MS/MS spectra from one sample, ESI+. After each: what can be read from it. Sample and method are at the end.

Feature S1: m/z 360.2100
70.065[3]
72.081[100] C4H10N+
84.045[3]
84.081[5] C5H10N+
86.096[35] C5H12N+
132.102[6] C6H14NO2+
201.123[4] C9H17N2O3+
229.118[14] C10H17N2O4+
231.170[12] C11H23N2O3+
243.135[7] C11H19N2O4+
-> Ion C16H30N3O6+, likely [M+H]+ of C16H29N3O6; structure open. Likely class: Carboxylic acids and derivatives. Confidence 0.99. It comes off at 2.3 min.

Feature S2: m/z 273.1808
182.153[6] C11H20NO+
184.133[4] C10H18NO2+
192.138[3] C12H18NO+
210.148[7] C12H20NO2+
211.132[5] C12H19O3+
219.149[12] C13H19N2O+
237.160[9] C13H21N2O2+
255.112[6]
255.170[19] C13H23N2O3+
273.180[100] precursor
-> Ion C13H25N2O4+, likely [M+H]+ of C13H24N2O4; structure open. Confidence 0.88. It comes off at 2.4 min.

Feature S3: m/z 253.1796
81.070[100] C6H9+
84.081[25]
95.085[80] C7H11+
107.085[20] C8H11+
109.101[23] C8H13+
135.116[24] C10H15+
189.163[18] C14H21+
235.170[31] C15H23O2+
237.885[18]
253.179[57] precursor
-> Ion C15H25O3+; neutral C15H24O3, RDBE 4; structure open. It comes off at 2.6 min.

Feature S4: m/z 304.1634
72.045[7]
72.081[88] C4H10N+ valine immonium
118.050[25]
144.081[4] C10H10N+
146.060[12] C9H8NO+
159.092[12] C10H11N2+ tryptophan immonium
188.070[100] C11H10NO2+ (*C(Cc1c[nH]c2ccccc12)C(=O)O)
189.074[7]
205.097[61] C11H13N2O2+ (*NC(Cc1c[nH]c2ccccc12)C(=O)O)
304.167[15] precursor
-> Neutral formula C16H21N3O3 ([M+H]+); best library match Val-trp, SMILES CC(C)C(N)C(=O)NC(Cc1c[nH]c2ccccc12)C(=O)O. It comes off at 2.4 min.

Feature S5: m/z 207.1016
91.054[36] C7H7+
105.070[28] C8H9+
119.085[70] C9H11+
133.101[35] C10H13+
143.085[17] C11H11+
147.080[29] C10H11O+
161.096[100] C11H13O+
163.112[17] C11H15O+
189.091[18] C12H13O2+
207.101[40] precursor
-> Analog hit: 2-Methyl-3-methoxy-4-phenylbutyric acid | COC(Cc1ccccc1)C(C)C(=O)O | [M+H]+ | delta -2.0157 | -H2. Ion C12H15O3+, neutral C12H14O3. The formula is firmer than the structure. It comes off at 2.7 min.

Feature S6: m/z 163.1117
67.054[6] C5H7+
79.054[17] C6H7+
81.070[6] C6H9+
91.054[6] C7H7+
93.070[25] C7H9+
107.085[18] C8H11+
119.085[31] C9H11+
135.117[41] C10H15+
145.101[14] C11H13+
163.112[100] precursor
-> Composition C11H15O+; not identified further. Confidence 1.00. It comes off at 2.7 min.

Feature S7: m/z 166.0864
84.960[11]
120.081[100] C8H10N+
121.084[4]
131.049[2]
142.967[14]
166.086[7] precursor
-> Composition C9H12NO2+; not identified further. Likely class: Carboxylic acids and derivatives. Confidence 1.00. It comes off at 2.5 min.

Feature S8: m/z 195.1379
58.066[10]
79.054[18] C6H7+
93.070[29] C7H9+
107.085[20] C8H11+
133.101[12] C10H13+
135.044[27]
135.117[100] C10H15+
149.132[14] C11H17+
177.127[10] C12H17O+
195.138[15] precursor
-> Composition C12H19O2+; not identified further. Confidence 1.00. It comes off at 2.7 min.

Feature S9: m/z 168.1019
55.055[22] C4H7+
82.065[64] C5H8N+
108.044[20] C6H6NO+
108.081[21] C7H10N+
113.047[24]
122.096[17] C8H12N+
126.055[58] C6H8NO2+
126.091[51] C7H12NO+
150.091[24] C9H12NO+
168.102[100] precursor
-> Composition C9H14NO2+; not identified further. May be an in-source fragment. Confidence 0.92. It comes off at 2.6 min.

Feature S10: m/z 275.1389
84.081[47] C5H10N+
101.060[6] C5H9O2+
112.076[100] C6H10NO+
114.055[14] C5H8NO2+
130.086[60] C6H12NO2+
140.070[80] C7H10NO2+
142.050[6] C6H8NO3+
160.061[8]
257.128[36] C15H17N2O2+
275.137[8] precursor
-> Ion C15H19N2O3+, likely [M+H]+ of C15H18N2O3; structure open. Confidence 0.96. It comes off at 2.5 min.
Structure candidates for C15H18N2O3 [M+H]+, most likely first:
O=C(O)CCCCNCC(=O)c1c[nH]c2ccccc12 (in silico) (0.10)
not listed (0.90)

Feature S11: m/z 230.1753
55.055[16] C4H7+
70.065[35] C4H8N+
72.081[27] C4H10N+
86.097[24] C5H12N+
100.076[41] C5H10NO+
101.060[32] C5H9O2+
130.123[26] C7H16NO+
184.170[7] C11H22NO+
212.164[100] C12H22NO2+
230.175[71] precursor
-> Composition C12H24NO3+; not identified further. Confidence 1.00. It comes off at 2.6 min.

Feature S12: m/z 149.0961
67.054[19] C5H7+
79.054[42] C6H7+
81.070[41] C6H9+
91.054[20] C7H7+
93.070[100] C7H9+
105.070[18] C8H9+
107.085[68] C8H11+
121.101[45] C9H13+
131.085[31] C10H11+
149.096[96] precursor
-> Composition C10H13O+; not identified further. May be an in-source fragment. Confidence 1.00. It comes off at 2.7 min.

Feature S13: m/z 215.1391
70.065[100] C4H8N+
72.081[9] C4H10N+
84.960[15]
86.096[30] C5H12N+
101.071[7] C4H9N2O+
176.938[8]
187.143[30] C9H19N2O2+
196.134[17]
204.933[15]
215.139[31] precursor
-> Ion C10H19N2O3+, likely [M+H]+ of C10H18N2O3; structure open. Likely class: Carboxylic acids and derivatives. Confidence 0.91. It comes off at 2.6 min.
Structure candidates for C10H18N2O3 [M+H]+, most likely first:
H-Pro-Val-OH, CC(C)C(NC(=O)C1CCCN1)C(=O)O (0.11)
not listed (0.89)

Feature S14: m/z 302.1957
55.055[8] C4H7+
84.081[9] C5H10N+
100.076[14] C5H10NO+
101.060[18] C5H9O2+
112.075[63] C6H10NO+
140.070[51] C7H10NO2+
166.122[7] C10H16NO+
184.133[18] C10H18NO2+
266.174[33] C15H24NO3+
302.195[100] precursor
-> Ion C15H28NO5+, likely [M+H]+ of C15H27NO5; structure open. Confidence 0.92. It comes off at 2.6 min.

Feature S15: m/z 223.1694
67.055[14] C5H7+
81.070[35] C6H9+
95.085[100] C7H11+
107.085[39] C8H11+
109.101[33] C8H13+
123.117[23] C9H15+
163.148[34] C12H19+
187.148[11] C14H19+
205.158[17] C14H21O+
223.168[28] precursor
-> Composition C14H23O2+; not identified further. Confidence 1.00. It comes off at 2.6 min.

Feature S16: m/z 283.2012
82.065[81] C5H8N+
84.081[100] C5H10N+
98.060[9] C5H8NO+
130.086[29] C6H12NO2+
154.123[10] C9H16NO+
156.138[9] C9H18NO+
173.096[8] C12H13O+
219.185[28] C14H23N2+
237.196[56] C14H25N2O+
283.201[48] precursor
-> Composition C15H27N2O3+; not identified further. Likely class: Carboxylic acids and derivatives. Confidence 0.96. It comes off at 2.6 min.

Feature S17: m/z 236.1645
55.055[11] C4H7+
59.049[2]
83.049[5] C5H7O+
101.060[21] C5H9O2+
136.112[72] C9H14N+
236.164[100] precursor
-> Composition C14H22NO2+; not identified further. Confidence 1.00. It comes off at 2.5 min.

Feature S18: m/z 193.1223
58.066[9]
91.054[10] C7H7+
105.070[12] C8H9+
119.085[7] C9H11+
131.085[9] C10H11+
133.101[100] C10H13+
135.044[19] C8H7O2+
147.117[15] C11H15+
175.111[18] C12H15O+
193.122[24] precursor
-> Composition C12H17O2+; not identified further. Confidence 1.00. It comes off at 2.6 min.

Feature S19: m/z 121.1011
55.055[5] C4H7+
67.054[41] C5H7+
79.054[83] C6H7+
80.058[3]
91.054[5] C7H7+
93.070[93] C7H9+
94.073[3]
97.007[2]
105.070[2]
121.101[100] precursor
-> Composition C9H13+; not identified further. Confidence 1.00. It comes off at 2.7 min.

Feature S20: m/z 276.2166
81.070[15] C6H9+
88.076[7] C4H10NO+
100.076[8] C5H10NO+
101.060[18] C5H9O2+
118.086[7] C5H12NO2+
141.127[10] C9H17O+
158.154[8] C9H20NO+
174.112[16] C8H16NO3+
258.206[61] C14H28NO3+
276.216[100] precursor
-> Ion C14H30NO4+, likely [M+H]+ of C14H29NO4; structure open. Confidence 0.82. It comes off at 2.7 min.

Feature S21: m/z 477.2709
70.065[37] C4H8N+
72.081[43] C4H10N+
84.081[6] C5H10N+
86.096[22] C5H12N+
116.070[58] C5H10NO2+
136.076[100] C8H10NO+
171.149[43] C9H19N2O+
199.144[44] C10H19N2O2+
279.134[52] C14H19N2O4+
-> Ion C24H37N4O6+, likely [M+H]+ of C24H36N4O6; structure open. Likely class: Polypeptides. Confidence 0.99. It comes off at 2.5 min.
Structure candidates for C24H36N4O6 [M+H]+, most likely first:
CC(C)C(N)C(=O)NC(C(=O)NC(Cc1ccc(O)cc1)C(=O)N1CCCC1C(=O)O)C(C)C (in silico) (0.19)
not listed (0.81)

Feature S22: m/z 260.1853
56.050[5] C3H6N+
74.060[100] C3H8NO+
84.081[23] C5H10N+
86.097[28] C5H12N+
103.054[21] C8H7+
112.039[20] C5H6NO2+
120.081[27] C8H10N+
131.049[9] C9H7O+
139.968[5]
260.187[10] precursor
-> Ion formula probably C13H26NO4+. Confidence 0.86. It comes off at 2.5 min.

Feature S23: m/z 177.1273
91.054[18] C7H7+
93.070[13] C7H9+
107.085[15] C8H11+
117.070[10] C9H9+
131.085[28] C10H11+
133.101[40] C10H13+
135.116[19] C10H15+
149.132[13] C11H17+
159.116[19] C12H15+
177.127[100] precursor
-> Composition C12H17O+; not identified further. Confidence 1.00. It comes off at 2.7 min.

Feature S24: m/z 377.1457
57.034[7] C3H5O+
69.034[10] C4H5O+
81.034[5] C5H5O+
99.044[8] C5H7O2+
172.086[8] C10H10N3+
216.077[5] C11H10N3O2+
243.087[100]
244.092[6]
323.195[7]
377.145[87] precursor
-> Putatively Riboflavin (C17H20N4O6, [M+H]+): Cc1cc2nc3c(=O)[nH]c(=O)nc-3n(CC(O)C(O)C(O)CO)c2cc1C. (Pteridines and derivatives). It comes off at 2.5 min.

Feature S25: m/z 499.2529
50.028[5]
70.065[11] C4H8N+
72.081[12] C4H10N+
86.097[14] C5H12N+
145.812[6]
147.114[7]
204.063[8] C9H11NNaO3+
402.200[39]
499.251[100] precursor
-> Ion C24H36N4NaO6+, likely [M+Na]+ of C24H36N4O6; structure open. Another ion of the same compound would help confirm this. Confidence 0.91. It comes off at 2.5 min.

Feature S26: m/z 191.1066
67.055[16] C5H7+
119.085[14] C9H11+
131.085[73] C10H11+
135.117[28] C10H15+
145.101[56] C11H13+
147.080[21] C10H11O+
149.096[46] C10H13O+
163.112[100] C11H15O+
173.096[25] C12H13O+
191.106[85] precursor
-> Composition C12H15O2+; not identified further. May be an in-source fragment. Confidence 1.00. It comes off at 2.7 min.

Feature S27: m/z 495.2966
84.081[16] C5H10N+
100.076[21] C5H10NO+
112.112[25] C7H14N+
129.139[10] C7H17N2+
155.118[17] C8H15N2O+
225.091[11] C15H13O2+
452.255[8] C26H34N3O4+
466.270[22] C27H36N3O4+
478.270[10] C28H36N3O4+
495.296[100] precursor
-> Ion C28H39N4O4+, likely [M+H]+ of C28H38N4O4; structure open. Likely class: Macrolactams. Confidence 0.95. It comes off at 2.5 min.
Structure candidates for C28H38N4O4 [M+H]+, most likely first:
O=C1CC2NCCCNCCCCN(CCCN1)C(=O)CCc1ccc(O)c(c1)Oc1ccc2cc1 (in silico) (0.17)
O=C1CC2NCCCNCCCCN(CCCN1)C(=O)C(Cc1ccc(O)cc1)c1cc2ccc1O (in silico) (0.03)
not listed (0.80)

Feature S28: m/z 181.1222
79.054[6] C6H7+
81.070[11] C6H9+
93.070[11] C7H9+
119.085[8] C9H11+
121.101[100] C9H13+
135.117[11] C10H15+
136.076[6]
145.101[6] C11H13+
163.112[14] C11H15O+
181.122[8] precursor
-> Composition C11H17O2+; not identified further. May be an in-source fragment. Confidence 1.00. It comes off at 2.7 min.

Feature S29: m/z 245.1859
55.055[7] C4H7+
70.065[11] C4H8N+
72.081[100] C4H10N+
86.096[61] C5H12N+
132.102[4]
146.117[60] C7H16NO2+
173.117[4]
209.128[8]
226.144[3]
245.186[9] precursor
-> Ion C12H25N2O3+, likely [M+H]+ of C12H24N2O3; structure open. Confidence 0.99. It comes off at 2.7 min.

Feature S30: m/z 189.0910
86.096[10]
91.054[18] C7H7+
105.070[11] C8H9+
117.070[9] C9H9+
119.086[9] C9H11+
133.101[12] C10H13+
143.085[30] C11H11+
161.096[100] C11H13O+
162.055[40]
189.091[70] precursor
-> Composition C12H13O2+; not identified further. Confidence 1.00. It comes off at 2.7 min.
Structure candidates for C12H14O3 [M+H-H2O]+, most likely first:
7-(5-oxocyclopenten-1-yl)hept-5-ynoic acid, O=C(O)CCCC#CCC1=CCCC1=O (0.07)
9-butylidene-8,10-dioxatricyclo[4.3.1.01,6]dec-4-en-7-one, CCCC=C1OC(=O)C23C=CCCC12O3 (0.03)
not listed (0.90)

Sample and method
Organism or sample type: Mus musculus
MS platform: Q Exactive
Study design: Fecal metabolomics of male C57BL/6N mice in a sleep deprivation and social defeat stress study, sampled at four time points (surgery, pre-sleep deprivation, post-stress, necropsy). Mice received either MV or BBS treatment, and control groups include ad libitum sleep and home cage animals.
Extract: methanol-water (1:1)
Time: necropsy
Strain: C57BL/6N
Sleep: sleep deprivation
Latitude and longitude as deposited: 42.06 N, 87.67 W
Method: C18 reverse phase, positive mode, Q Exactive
Treatment: MV
Material: stool
Title: ONR Primary - Stool
Accession: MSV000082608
